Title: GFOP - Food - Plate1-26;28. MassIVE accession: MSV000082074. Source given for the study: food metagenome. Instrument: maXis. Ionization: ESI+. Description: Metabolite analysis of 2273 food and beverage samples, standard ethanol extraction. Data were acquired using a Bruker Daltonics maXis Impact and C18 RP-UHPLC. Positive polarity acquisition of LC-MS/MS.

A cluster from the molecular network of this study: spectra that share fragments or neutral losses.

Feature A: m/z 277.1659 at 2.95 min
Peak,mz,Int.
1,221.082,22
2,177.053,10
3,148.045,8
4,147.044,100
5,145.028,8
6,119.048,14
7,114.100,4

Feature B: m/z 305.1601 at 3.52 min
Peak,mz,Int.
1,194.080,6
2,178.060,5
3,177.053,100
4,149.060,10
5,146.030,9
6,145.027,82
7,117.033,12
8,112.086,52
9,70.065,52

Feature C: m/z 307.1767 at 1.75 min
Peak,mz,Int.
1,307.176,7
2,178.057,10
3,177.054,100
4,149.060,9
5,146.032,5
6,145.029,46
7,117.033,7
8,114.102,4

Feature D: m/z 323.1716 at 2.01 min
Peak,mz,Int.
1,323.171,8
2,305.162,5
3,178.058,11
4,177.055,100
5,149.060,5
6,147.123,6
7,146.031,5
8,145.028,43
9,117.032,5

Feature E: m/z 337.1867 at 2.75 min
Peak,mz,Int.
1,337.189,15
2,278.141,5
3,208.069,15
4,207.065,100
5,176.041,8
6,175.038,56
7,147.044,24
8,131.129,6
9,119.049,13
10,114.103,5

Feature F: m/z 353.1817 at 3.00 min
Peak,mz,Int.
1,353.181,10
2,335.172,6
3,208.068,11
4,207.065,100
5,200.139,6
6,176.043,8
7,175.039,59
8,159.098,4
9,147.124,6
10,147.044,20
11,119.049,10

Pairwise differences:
D = C +O (15.995)
E = C +CH2O (30.010)
C = B +H2 (2.017)
C = A +CH2O (30.011)
F = D +CH2O (30.010)

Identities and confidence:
C: Putatively Feruloyl agmatine (C15H22N4O3, [M+H]+): COc1cc(C=CC(=O)NCCCCN=C(N)N)ccc1O. Belongs to Phenylpropanoids and polyketides > Cinnamic acids and derivatives.
D: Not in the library, but it fragments like Feruloyl agmatine (COc1cc(C=CC(=O)NCCCCN=C(N)N)ccc1O) offset by +15.9949 = +O. Formula C15H22N4O4, [M+H]+. Suggests an extra oxygen (hydroxylated or oxidized form). Treat the relationship as a lead only.
E: Sinapoylagmatine, COc1cc(C=CC(=O)NCCCCN=C(N)N)cc(OC)c1O or a close isomer (C16H24N4O4, [M+H]+). Likely class: Cinnamic acids and derivatives.
B: C15H21N4O3+; most likely C15H20N4O3 as [M+H]+. No structure assigned. Likely class: Cinnamic acids and derivatives.
A: Tentative: Coumaroyl agmatine (C14H20N4O2, [M+H]+), NC(N)=NCCCCNC(=O)C=Cc1ccc(O)cc1, or a close isomer. Belongs to Phenylpropanoids and polyketides / Cinnamic acids and derivatives.
F: C16H25N4O5+; most likely C16H24N4O5 as [M+H]+. No structure assigned. Likely class: Cinnamic acids and derivatives.
